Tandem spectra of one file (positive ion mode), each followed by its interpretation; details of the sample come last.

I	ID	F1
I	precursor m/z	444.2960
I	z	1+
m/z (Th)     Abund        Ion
444.298      35           C23H42NO7+ precursor
441.525      4
426.283      5
372.824      4
302.196      6            C15H28NO5+
258.170      57           C13H24NO4+
227.158      4
188.128      6            C9H18NO3+
160.097      100          C7H14NO3+
142.086      34           C7H12NO2+
130.085      4
123.041      7
118.086      23           C5H12NO2+
118.079      4
101.060      12           C5H9O2+
100.076      4
69.085       4
60.045       9            C2H6NO+
$$$$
Best ion formula, uncertain: C23H42NO7+. Observed at 227 s.

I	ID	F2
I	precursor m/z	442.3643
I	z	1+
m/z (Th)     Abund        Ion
442.364      100          C24H48N3O4+ precursor
425.340      17
423.877      6
234.150      5            C14H20NO2+
202.191      11           C10H24N3O+
185.165      43           C10H21N2O+
184.182      8            C10H22N3+
151.039      5            C8H7O3+
131.117      7            C6H15N2O+
126.128      16           C8H16N+
123.042      10           C5H5N3O+•
114.092      33           C6H12NO+
84.080       5            C5H10N+
72.081       63           C4H10N+
57.897       5
$$$$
Best ion formula, uncertain: C24H48N3O4+. Observed at 241 s.
Chance of each structure for C24H44N2O4 [M+NH4]+: suxemerid, CN1C(C)(C)CC(OC(=O)CCC(=O)OC2CC(C)(C)N(C)C(C)(C)C2)CC1(C)C, p=13%; something else, p=87%

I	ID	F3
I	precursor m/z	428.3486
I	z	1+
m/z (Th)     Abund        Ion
428.349      100          C23H46N3O4+ precursor
412.326      4
411.322      30           C23H43N2O4+ (NH3 lost)
410.338      4            C23H44N3O3+ (H2O lost)
356.243      2
299.241      8
298.238      86           C17H32NO3+
284.222      3
280.228      5            C17H30NO2+
188.176      4            C9H22N3O+
171.149      4            C9H19N2O+
144.102      6            C7H14NO2+
143.118      4            C7H15N2O+
118.086      13           C5H12NO2+
114.091      12           C6H12NO+
112.112      2
84.081       2
72.081       2
$$$$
Best ion formula, uncertain: C23H46N3O4+. Observed at 240 s.
Chance of each structure for C23H45N3O4 [M+H]+: CC(=O)NCCCCNCCCNC(=O)CCCCCCCCCCCCC(=O)O (in silico), p=18%; something else, p=82%

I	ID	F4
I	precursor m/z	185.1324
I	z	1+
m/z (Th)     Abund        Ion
185.133      100          C14H17+ precursor
162.008      6
143.086      32           C11H11+ (C3H6 lost)
129.070      11           C10H9+ (C4H8 lost)
125.060      6
121.101      8            C9H13+ (C5H4 lost)
120.979      5
117.070      17           C9H9+ (C5H8 lost)
107.085      6            C8H11+ (C6H6 lost)
102.971      10
84.960       27
81.070       10           C6H9+
79.055       6            C6H7+
74.097       5
69.070       9            C5H9+
67.055       8            C5H7+
$$$$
Composition C14H17+; not identified further. Observed at 231 s.

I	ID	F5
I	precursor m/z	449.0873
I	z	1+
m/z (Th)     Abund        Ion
439.770      6
404.085      11
403.081      100          C23H15O7+ (CH2O2 lost)
385.072      9            C23H13O6+ (CH2O2 + H2O lost)
292.107      5
207.831      5
136.062      7
50.044       4
$$$$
Ion C24H17O9+, likely [M+H]+ of C24H16O9; structure open. Observed at 227 s.
Chance of each structure for C24H16O9 [M+H]+: CC(C(=O)O)c1c(O)cc2c(c1C(=O)O)C1(OC(=O)c3ccccc31)c1ccc(O)cc1O2, p=4%; 11-O-Demethyl-6-deoxypradinone I, Cc1cc2c(c(O)c1C(=O)O)-c1c(cc3c(c1O)C(=O)c1cc(O)cc(O)c1C3=O)CC2O, p=4%; CC(C(=O)O)c1ccc2c(c1C(=O)O)C(=O)OC21c2ccc(O)cc2Oc2cc(O)ccc21, p=4%; something else, p=88%

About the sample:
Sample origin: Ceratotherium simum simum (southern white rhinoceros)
Mass spectrometer: Q Exactive
Sample metadata: material: feces; latitude and longitude as deposited: 32.88 N, 117.23 W; extract: methanol-water (1:1); sex: female; setting: zoo; health: healthy; method: C18 reverse phase, positive ESI, Q Exactive
Study: SD Zoo - Rhino fecal samples 2019
